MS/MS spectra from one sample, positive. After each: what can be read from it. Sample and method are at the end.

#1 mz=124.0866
strong (>30%): 42.0330 [C2H4N+ loss of C4H6N2] 83.0600 [C4H7N2+ loss of C2H3N]
medium (5-30%): 124.0866 [precursor]
weak (<5%): 42.0587
Which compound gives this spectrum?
Composition C6H10N3+; not identified further. (p = 0.98). Retention 16.6 min.

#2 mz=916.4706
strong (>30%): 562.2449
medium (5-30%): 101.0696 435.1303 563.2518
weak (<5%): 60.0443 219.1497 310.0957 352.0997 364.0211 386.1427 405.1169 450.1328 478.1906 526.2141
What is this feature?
No annotation. Retention 16.8 min.

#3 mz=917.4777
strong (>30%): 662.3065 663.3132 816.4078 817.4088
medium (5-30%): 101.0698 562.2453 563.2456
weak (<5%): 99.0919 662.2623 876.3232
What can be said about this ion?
No annotation. Retention 16.8 min.

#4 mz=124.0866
strong (>30%): 42.0333 [C2H4N+ loss of C4H6N2] 83.0602 [C4H7N2+ loss of C2H3N] 124.0869 [precursor]
medium (5-30%): 66.0331 [C4H4N+ loss of C2H6N2] 107.0591
weak (<5%): 42.0586 57.0533 84.0645
Annotation?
Composition C6H10N3+; not identified further. (p = 0.98). Retention 16.5 min.

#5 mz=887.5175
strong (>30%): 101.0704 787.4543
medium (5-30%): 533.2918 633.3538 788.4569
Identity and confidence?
Not annotated. Retention 16.7 min.

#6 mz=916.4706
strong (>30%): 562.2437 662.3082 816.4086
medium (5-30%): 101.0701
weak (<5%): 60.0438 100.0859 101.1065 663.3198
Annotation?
No annotation. Retention 16.8 min.

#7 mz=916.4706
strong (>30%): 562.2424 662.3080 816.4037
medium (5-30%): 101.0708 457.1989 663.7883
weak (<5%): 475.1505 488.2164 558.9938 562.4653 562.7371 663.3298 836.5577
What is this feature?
Unassigned. Retention 16.9 min.

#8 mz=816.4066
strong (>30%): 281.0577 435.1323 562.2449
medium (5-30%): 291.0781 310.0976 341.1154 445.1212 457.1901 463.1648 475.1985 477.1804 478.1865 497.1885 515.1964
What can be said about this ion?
No annotation. Retention 16.8 min.

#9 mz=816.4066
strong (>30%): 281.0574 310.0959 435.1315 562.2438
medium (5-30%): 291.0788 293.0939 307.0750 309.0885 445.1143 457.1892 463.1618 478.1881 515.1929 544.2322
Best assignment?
No annotation. Retention 16.8 min.

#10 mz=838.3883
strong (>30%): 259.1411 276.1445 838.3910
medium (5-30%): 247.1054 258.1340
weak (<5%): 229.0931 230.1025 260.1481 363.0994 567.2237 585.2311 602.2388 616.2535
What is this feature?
Unassigned. Retention 16.7 min.

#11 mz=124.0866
strong (>30%): 42.0328 [C2H4N+ loss of C4H6N2] 83.0610 [C4H7N2+ loss of C2H3N] 124.0868 [precursor]
medium (5-30%): 107.0600 [C6H7N2+ loss of NH3]
weak (<5%): 42.0670 56.0478 66.0317 67.0173
Which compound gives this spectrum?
Composition C6H10N3+; not identified further. (p = 1.00). Retention 16.6 min.

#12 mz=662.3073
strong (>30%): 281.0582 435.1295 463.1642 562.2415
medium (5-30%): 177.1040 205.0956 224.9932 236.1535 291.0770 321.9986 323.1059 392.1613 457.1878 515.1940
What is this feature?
No annotation. Retention 16.8 min.

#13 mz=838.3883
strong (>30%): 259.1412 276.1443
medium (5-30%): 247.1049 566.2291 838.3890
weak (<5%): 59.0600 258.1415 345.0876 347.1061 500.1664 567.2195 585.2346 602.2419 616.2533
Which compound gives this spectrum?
No confident match or formula. Retention 16.8 min.

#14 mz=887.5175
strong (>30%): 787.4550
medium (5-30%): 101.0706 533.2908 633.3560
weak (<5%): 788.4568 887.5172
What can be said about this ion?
Not annotated. Retention 16.6 min.

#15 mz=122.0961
strong (>30%): 122.0965 [precursor]
medium (5-30%): 53.0382 [C4H5+ loss of C4H7N] 79.0543 [C6H7+ loss of C2H5N] 81.0692 [C6H9+ loss of C2H3N] 106.0654 [C7H8N+ loss of CH4] 107.0719 [C7H9N+•]
weak (<5%): 65.0383 66.0329 [C4H4N+ loss of C4H8] 77.0374 [C6H5+ loss of C2H7N] 82.0869 120.0797
Annotation?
Composition C8H12N+; not identified further. Class: Pyridines and derivatives. (p = 1.00). Retention 16.5 min.

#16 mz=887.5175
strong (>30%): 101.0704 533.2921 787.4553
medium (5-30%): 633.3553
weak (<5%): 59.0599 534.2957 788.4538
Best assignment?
Not annotated. Retention 16.6 min.

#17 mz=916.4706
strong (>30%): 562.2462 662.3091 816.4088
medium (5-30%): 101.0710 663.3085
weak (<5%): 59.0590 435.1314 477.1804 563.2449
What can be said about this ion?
Unassigned. Retention 16.7 min.

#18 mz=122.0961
strong (>30%): 53.0381 [C4H5+ loss of C4H7N] 65.0378 [C5H5+ loss of C3H7N] 77.0385 [C6H5+ loss of C2H7N] 79.0539 [C6H7+ loss of C2H5N] 106.0646 [C7H8N+ loss of CH4] 120.0809
medium (5-30%): 42.0320 51.0226 [C4H3+ loss of C4H9N] 54.0348 55.0534 [C4H7+ loss of C4H5N] 67.0406 78.0329 [C5H4N+ loss of C3H8] 82.0662 119.0723
Best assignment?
Composition C8H12N+; not identified further. Class: Pyridines and derivatives. (p = 1.00). Retention 16.5 min.

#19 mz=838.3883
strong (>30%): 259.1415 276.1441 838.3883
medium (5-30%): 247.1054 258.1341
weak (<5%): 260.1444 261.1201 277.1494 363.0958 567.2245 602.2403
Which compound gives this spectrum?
No annotation. Retention 16.8 min.

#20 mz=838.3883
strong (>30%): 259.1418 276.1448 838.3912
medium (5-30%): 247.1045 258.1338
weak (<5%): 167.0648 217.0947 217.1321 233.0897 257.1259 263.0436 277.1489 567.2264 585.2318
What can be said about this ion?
Unassigned. Retention 16.8 min.

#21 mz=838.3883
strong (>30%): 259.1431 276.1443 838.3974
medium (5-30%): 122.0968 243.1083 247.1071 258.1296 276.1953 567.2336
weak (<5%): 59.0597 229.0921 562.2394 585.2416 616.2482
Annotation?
Unassigned. Retention 16.9 min.

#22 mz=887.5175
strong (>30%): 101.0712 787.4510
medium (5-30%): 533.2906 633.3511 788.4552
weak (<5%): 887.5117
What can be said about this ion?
Unknown. Retention 16.7 min.

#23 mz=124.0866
strong (>30%): 42.0332 [C2H4N+ loss of C4H6N2] 83.0608 [C4H7N2+ loss of C2H3N] 124.0874 [precursor]
medium (5-30%): 93.0567 107.0590
weak (<5%): 42.0567
Best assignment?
Composition C6H10N3+; not identified further. (p = 1.00). Retention 16.7 min.

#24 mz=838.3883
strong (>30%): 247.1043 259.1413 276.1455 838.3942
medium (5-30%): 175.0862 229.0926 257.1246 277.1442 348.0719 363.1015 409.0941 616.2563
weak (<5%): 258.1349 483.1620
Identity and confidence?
Not annotated. Retention 16.6 min.

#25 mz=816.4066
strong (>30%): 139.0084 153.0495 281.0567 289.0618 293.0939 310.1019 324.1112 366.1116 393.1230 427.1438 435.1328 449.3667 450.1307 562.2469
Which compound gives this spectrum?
Not annotated. Retention 16.9 min.

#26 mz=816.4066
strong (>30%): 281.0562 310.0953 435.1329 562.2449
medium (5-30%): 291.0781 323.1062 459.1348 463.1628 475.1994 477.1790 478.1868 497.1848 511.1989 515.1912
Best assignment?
No annotation. Retention 16.8 min.

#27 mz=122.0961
strong (>30%): 41.0374 53.0385 [C4H5+ loss of C4H7N] 77.0375 [C6H5+ loss of C2H7N] 79.0536 [C6H7+ loss of C2H5N] 106.0639 [C7H8N+ loss of CH4] 120.0809
medium (5-30%): 51.0224 [C4H3+ loss of C4H9N] 63.0223 [C5H3+ loss of C3H9N] 65.0386 [C5H5+ loss of C3H7N] 66.0460 81.0574 81.0697 [C6H9+ loss of C2H3N] 91.0527 92.0482
Which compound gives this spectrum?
Composition C8H12N+; not identified further. Class: Pyridines and derivatives. (p = 1.00). Retention 16.6 min.

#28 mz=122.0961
strong (>30%): 41.0378 [C3H5+ loss of C5H7N] 53.0393 [C4H5+ loss of C4H7N] 65.0384 [C5H5+ loss of C3H7N] 77.0381 [C6H5+ loss of C2H7N] 78.0342 [C5H4N+ loss of C3H8] 79.0537 [C6H7+ loss of C2H5N] 80.0496 [C5H6N+ loss of C3H6] 106.0636 120.0812
medium (5-30%): 42.0337 [C2H4N+ loss of C6H8] 44.0476 51.0229 [C4H3+ loss of C4H9N] 80.0615 94.0654 [C6H8N+ loss of C2H4]
What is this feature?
Ion C8H12N+, likely [M+H]+ of C8H11N; structure open. Class: Pyridines and derivatives. (p = 0.98). Retention 16.5 min.
Chance of each structure for C8H11N [M+H]+: 2,4,6-Trimethylpyridine, Cc1cc(C)nc(C)c1: 0.28 | 2,3,6-trimethylpyridine, Cc1ccc(C)c(C)n1: 0.06 | 2,3,5-Trimethylpyridine, Cc1cnc(C)c(C)c1: 0.04 | none of these: 0.62

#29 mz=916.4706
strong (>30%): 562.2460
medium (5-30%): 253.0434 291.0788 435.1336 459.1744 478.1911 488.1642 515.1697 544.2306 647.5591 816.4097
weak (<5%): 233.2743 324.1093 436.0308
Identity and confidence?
Unknown. Retention 16.9 min.

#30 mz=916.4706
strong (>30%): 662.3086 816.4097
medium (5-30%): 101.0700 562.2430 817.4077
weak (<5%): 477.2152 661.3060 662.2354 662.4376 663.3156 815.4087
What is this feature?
No confident match or formula. Retention 16.8 min.

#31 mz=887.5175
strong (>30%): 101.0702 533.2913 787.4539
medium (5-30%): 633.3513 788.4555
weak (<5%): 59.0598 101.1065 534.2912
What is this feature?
Not annotated. Retention 16.7 min.

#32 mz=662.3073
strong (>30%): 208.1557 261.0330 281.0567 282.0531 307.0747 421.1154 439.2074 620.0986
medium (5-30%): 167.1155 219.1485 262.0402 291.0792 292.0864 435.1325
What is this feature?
Unassigned. Retention 16.8 min.

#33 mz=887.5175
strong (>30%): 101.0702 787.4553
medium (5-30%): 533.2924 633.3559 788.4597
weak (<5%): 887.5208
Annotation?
No confident match or formula. Retention 16.6 min.

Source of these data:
Sample origin: Aspergillus section Flavi
Acquired on: Agilent Quadrupole Time-of-Flight LC/MS
Sample: extract: isopropanol:ethyl acetate (1:3) with 1% formic acid; medium: Czapek yeast agar (CYA); material: agar culture plugs; time: 7 days
Title: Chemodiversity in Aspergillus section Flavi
